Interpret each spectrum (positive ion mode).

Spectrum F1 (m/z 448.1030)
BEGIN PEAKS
220.989   578
239.000   375
270.041   478
288.052   604
351.030   495
381.040   884 "C16H7ClFN8O+"
382.043   260
400.083   532 "C16H12ClFN9O+"
411.052   307
430.093   1000 "C17H14ClFN9O2+"
END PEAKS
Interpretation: Best formula C17H15ClFN9O3 as [M+H]+; not identified further. Eluted at 122 s.

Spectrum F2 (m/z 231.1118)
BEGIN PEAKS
72.081   189
86.096   223
126.091   129
128.107   121
130.065   169 "C9H8N+"
158.096   1000 "C11H12N+"
168.080   166 "C12H10N+"
188.070   330 "C11H10NO2+"
214.086   328 "C13H12NO2+"
231.112   200 "C13H15N2O2+ precursor"
END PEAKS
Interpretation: Formula C13H14N2O2, ion [M+H]+. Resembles Tetrahydroharman-3-carboxylic acid (CC1NC(C(=O)O)Cc2c1[nH]c1ccccc21) but not peak for peak; possibly an isomer. (Alkaloids and derivatives > Harmala alkaloids). Eluted at 104 s.

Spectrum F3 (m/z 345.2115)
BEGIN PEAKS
72.081   639 "C4H10N+"
86.096   948 "C5H12N+"
116.070   331 "C5H10NO2+"
127.086   139 "C6H11N2O+"
141.102   250 "C7H13N2O+"
169.097   243 "C8H13N2O2+"
186.123   1000 "C8H16N3O2+"
199.180   190 "C11H23N2O+"
201.123   593 "C9H17N2O3+"
214.118   227 "C9H16N3O3+"
END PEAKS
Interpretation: Likely formula C15H28N4O5 ([M+H]+, ion C15H29N4O5+). Eluted at 126 s.

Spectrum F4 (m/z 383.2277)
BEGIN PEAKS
84.081   149 "C5H10N+"
130.086   65 "C6H12NO2+"
147.112   82 "C6H15N2O2+"
180.101   58 "C10H14NO2+"
209.128   1000 "C11H17N2O2+"
210.132   64
228.134   42 "C10H18N3O3+"
237.123   494 "C12H17N2O3+"
263.175   64 "C15H23N2O2+"
383.228   515 "C18H31N4O5+ precursor"
END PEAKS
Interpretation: Likely formula C18H30N4O5 ([M+H]+, ion C18H31N4O5+). Likely class: Carboxylic acids and derivatives. Eluted at 142 s.

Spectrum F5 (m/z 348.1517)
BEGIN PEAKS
123.053   1000 "C4H8N2NaO+"
191.068   120 "C9H12NaO3+"
204.099   101 "C10H15NNaO2+"
266.010   85
284.021   71
304.162   895 "C14H23N3NaO3+"
305.166   91
307.037   63
331.121   84
348.151   558 "C15H23N3NaO5+ precursor"
END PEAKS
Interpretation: Likely formula C15H23N3O5 ([M+Na]+, ion C15H23N3NaO5+). Eluted at 155 s.

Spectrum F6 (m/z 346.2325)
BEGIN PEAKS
86.096   1000 "C5H12N+"
116.070   224 "C5H10NO2+"
158.099   57
199.180   382 "C11H23N2O+"
203.121   132
215.139   59 "C10H19N2O3+"
227.175   153 "C12H23N2O2+"
233.149   58 "C10H21N2O4+"
299.987   58
304.992   66
END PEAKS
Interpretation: Likely formula C16H31N3O5 ([M+H]+, ion C16H32N3O5+). Likely class: Polypeptides. Eluted at 97 s.

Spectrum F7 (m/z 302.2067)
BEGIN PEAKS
72.081   587 "C4H10N+"
86.096   217 "C5H12N+"
102.091   49 "C5H12NO+"
132.102   79 "C6H14NO2+"
143.118   1000 "C7H15N2O+"
144.121   37
157.133   121 "C8H17N2O+"
171.112   382 "C8H15N2O2+"
185.128   41 "C9H17N2O2+"
231.170   37
END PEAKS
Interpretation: Likely formula C14H27N3O4 ([M+H]+, ion C14H28N3O4+). Eluted at 136 s.
Chance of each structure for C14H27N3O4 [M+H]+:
- Ala-Val-Ile, CCC(C)C(NC(=O)C(NC(=O)C(C)N)C(C)C)C(=O)O, p=0.18
- Ala-Val-Leu, CC(C)CC(NC(=O)C(NC(=O)C(C)N)C(C)C)C(=O)O, p=0.12
- other, p=0.70

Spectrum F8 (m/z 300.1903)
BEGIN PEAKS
70.065   136 "C4H8N+"
86.096   334 "C5H12N+"
110.096   67 "C7H12N+"
116.070   1000 "C5H10NO2+"
154.086   64 "C8H12NO2+"
157.133   408 "C8H17N2O+"
182.080   40 "C9H12NO3+"
185.128   121 "C9H17N2O2+"
255.170   47 "C13H23N2O3+"
259.021   70
END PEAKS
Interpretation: Likely formula C14H25N3O4 ([M+H]+, ion C14H26N3O4+). Likely class: Carboxylic acids and derivatives. Eluted at 97 s.
Chance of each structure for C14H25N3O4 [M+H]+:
- Ala-Ile-Pro, CCC(C)C(NC(=O)C(C)N)C(=O)N1CCCC1C(=O)O, p=0.11
- Ala-Leu-Pro, CC(C)CC(NC(=O)C(C)N)C(=O)N1CCCC1C(=O)O, p=0.09
- other, p=0.80

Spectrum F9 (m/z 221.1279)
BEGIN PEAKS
58.065   43 "C3H8N+"
119.060   1000 "C7H7N2+"
120.064   34
137.071   120 "C7H9N2O+"
138.055   955 "C7H8NO2+"
139.058   39
149.059   45 "C9H9O2+"
175.074   56 "C11H11O2+"
203.070   36
221.129   325 "C12H17N2O2+ precursor"
END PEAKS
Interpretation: Ion formula probably C12H17N2O2+. Eluted at 124 s.

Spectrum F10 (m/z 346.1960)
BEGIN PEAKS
72.081   996 "C4H10N+"
86.096   540 "C5H12N+"
132.102   151 "C6H14NO2+"
169.097   126 "C8H13N2O2+"
186.123   127 "C8H16N3O2+"
187.107   1000 "C8H15N2O3+"
201.123   436 "C9H17N2O3+"
215.102   270 "C9H15N2O4+"
229.118   147 "C10H17N2O4+"
247.128   252 "C10H19N2O5+"
END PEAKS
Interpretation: Likely formula C15H27N3O6 ([M+H]+, ion C15H28N3O6+). Likely class: Polypeptides. Eluted at 143 s.
Chance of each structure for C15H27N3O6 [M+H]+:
- Val-Asp-Ile, CCC(C)C(NC(=O)C(CC(=O)O)NC(=O)C(N)C(C)C)C(=O)O, p=0.09
- Val-Asp-Leu, CC(C)CC(NC(=O)C(CC(=O)O)NC(=O)C(N)C(C)C)C(=O)O, p=0.07
- other, p=0.84

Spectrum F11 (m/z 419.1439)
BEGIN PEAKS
86.096   128 "C5H12N+"
210.091   149 "C14H12NO+"
219.080   358 "C16H11O+"
223.144   132 "C12H19N2O2+"
236.106   240 "C16H14NO+"
249.106   273
299.138   175 "C17H19N2O3+"
327.133   1000 "C18H19N2O4+"
328.136   118
373.138   327 "C19H21N2O6+"
END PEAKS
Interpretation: Likely formula C20H22N2O8 ([M+H]+, ion C20H23N2O8+). Likely class: Carboxylic acids and derivatives. Eluted at 143 s.

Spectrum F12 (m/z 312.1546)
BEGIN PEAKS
87.055   585 "C3H7N2O+"
152.107   290 "C9H14NO+"
169.133   136 "C9H17N2O+"
180.102   91 "C10H14NO2+"
197.128   1000 "C10H17N2O2+"
209.128   89 "C11H17N2O2+"
221.128   108 "C12H17N2O2+"
249.159   81
295.128   91 "C14H19N2O5+"
312.155   484 "C14H22N3O5+ precursor"
END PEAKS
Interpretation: Composition C14H22N3O5+; not identified further. Eluted at 122 s.

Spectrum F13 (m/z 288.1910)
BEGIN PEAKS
72.081   284 "C4H10N+"
86.096   262 "C5H12N+"
113.059   92 "C6H9O2+"
129.102   1000 "C6H13N2O+"
132.102   147 "C6H14NO2+"
143.118   67 "C7H15N2O+"
157.097   278 "C7H13N2O2+"
165.088   73
195.098   60
247.093   156
END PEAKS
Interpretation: Likely formula C13H25N3O4 ([M+H]+, ion C13H26N3O4+). Likely class: Carboxylic acids and derivatives. Eluted at 140 s.
Chance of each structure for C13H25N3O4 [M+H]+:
- Gly-Val-Leu, CC(C)CC(NC(=O)C(NC(=O)CN)C(C)C)C(=O)O, p=0.32
- Gly-Val-Ile, CCC(C)C(NC(=O)C(NC(=O)CN)C(C)C)C(=O)O, p=0.07
- other, p=0.61

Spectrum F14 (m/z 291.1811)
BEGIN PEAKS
95.060   373 "C5H7N2+"
112.087   115 "C5H10N3+"
136.087   132 "C7H10N3+"
178.097   109 "C9H12N3O+"
180.101   50 "C10H14NO2+"
188.070   111 "C11H10NO2+"
205.097   53 "C11H13N2O2+"
230.165   209 "C14H20N3+"
248.175   93 "C14H22N3O+"
291.181   1000 "C15H23N4O2+ precursor"
END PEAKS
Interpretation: Ion formula probably C15H23N4O2+. Eluted at 85 s.

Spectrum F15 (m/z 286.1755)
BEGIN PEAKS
70.065   175 "C4H8N+"
86.096   287
113.059   197
116.070   1000 "C5H10NO2+"
143.118   150 "C7H15N2O+"
144.101   42
158.059   38
171.112   58 "C8H15N2O2+"
173.092   612 "C7H13N2O3+"
203.000   66
END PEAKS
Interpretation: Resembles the [M+H]+ spectrum of H-Gly-Gly-Pro-OH (NCC(=O)NCC(=O)N1CCCC1C(=O)O, m/z 230.1135); the precursor differs by +C4H8. Likely C13H23N3O4, observed as [M+H]+. Treat the relationship as a lead only. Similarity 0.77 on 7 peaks. Eluted at 76 s.

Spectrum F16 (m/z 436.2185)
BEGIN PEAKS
110.071   1000 "C5H8N3+"
156.076   881 "C6H10N3O2+"
193.108   237 "C9H13N4O+"
209.128   394 "C11H17N2O2+"
237.098   661 "C10H13N4O3+"
253.154   879 "C13H21N2O3+"
281.123   779 "C12H17N4O4+"
281.150   223
419.203   357
436.218   606 "C20H30N5O6+ precursor"
END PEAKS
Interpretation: Composition C20H30N5O6+; not identified further. Eluted at 151 s.

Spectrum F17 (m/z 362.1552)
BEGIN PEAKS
70.029   202 "C3H4NO+"
86.096   1000 "C5H12N+"
88.039   322 "C3H6NO2+"
132.102   392 "C6H14NO2+"
185.055   439 "C7H9N2O4+"
201.123   279 "C9H17N2O3+"
203.066   171 "C7H11N2O5+"
203.102   158 "C8H15N2O4+"
231.061   255 "C8H11N2O6+"
247.130   177
END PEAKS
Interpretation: Likely formula C14H23N3O8 ([M+H]+, ion C14H24N3O8+). Eluted at 67 s.
Chance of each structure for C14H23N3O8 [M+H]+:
- Asp-Asp-Ile, CCC(C)C(NC(=O)C(CC(=O)O)NC(=O)C(N)CC(=O)O)C(=O)O, p=0.12
- Asp-Asp-Leu, CC(C)CC(NC(=O)C(CC(=O)O)NC(=O)C(N)CC(=O)O)C(=O)O, p=0.11
- other, p=0.77

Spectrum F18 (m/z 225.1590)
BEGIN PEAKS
70.065   139 "C4H8N+"
101.060   63 "C5H9O2+"
126.055   105 "C6H8NO2+"
179.118   70 "C10H15N2O+"
184.096   175
185.059   74
207.115   86
208.133   861 "C12H18NO2+"
209.136   65
225.159   1000 "C12H21N2O2+ precursor"
END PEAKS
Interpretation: Composition C12H21N2O2+; not identified further. Eluted at 127 s.

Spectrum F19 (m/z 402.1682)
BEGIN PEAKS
56.050   253 "C3H6N+"
88.021   504 "C3H6NS+"
134.027   532 "C4H8NO2S+"
198.112   450 "C10H16NO3+"
223.143   1000 "C12H19N2O2+"
269.131   252 "C13H21N2O2S+"
301.121   440 "C13H21N2O4S+"
313.121   401 "C14H21N2O4S+"
327.133   184
402.168   692 "C17H28N3O6S+ precursor"
END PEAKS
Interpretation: Likely formula C17H27N3O6S ([M+H]+, ion C17H28N3O6S+). Likely class: Carboxylic acids and derivatives. Eluted at 141 s.

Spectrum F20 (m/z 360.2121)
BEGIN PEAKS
72.081   625 "C4H10N+"
86.096   1000 "C5H12N+"
116.107   787 "C6H14NO+"
118.086   631 "C5H12NO2+"
129.065   256 "C5H9N2O2+"
132.102   213 "C6H14NO2+"
183.113   198 "C9H15N2O2+"
197.128   608 "C10H17N2O2+"
215.138   775 "C10H19N2O3+"
216.123   242 "C10H18NO4+"
END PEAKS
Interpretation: Likely formula C16H29N3O6 ([M+H]+, ion C16H30N3O6+). Eluted at 117 s.
Chance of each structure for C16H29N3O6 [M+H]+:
- Glu-Ile-Val, CCC(C)C(NC(=O)C(N)CCC(=O)O)C(=O)NC(C(=O)O)C(C)C, p=0.18
- Glu-Leu-Val, CC(C)CC(NC(=O)C(N)CCC(=O)O)C(=O)NC(C(=O)O)C(C)C, p=0.05
- other, p=0.77

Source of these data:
Species: Alternaria
Mass spectrometer: Q Exactive
This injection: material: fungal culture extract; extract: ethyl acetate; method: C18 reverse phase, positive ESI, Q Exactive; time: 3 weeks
Study: Chemical and Genetic Fungal Diversity
Accession: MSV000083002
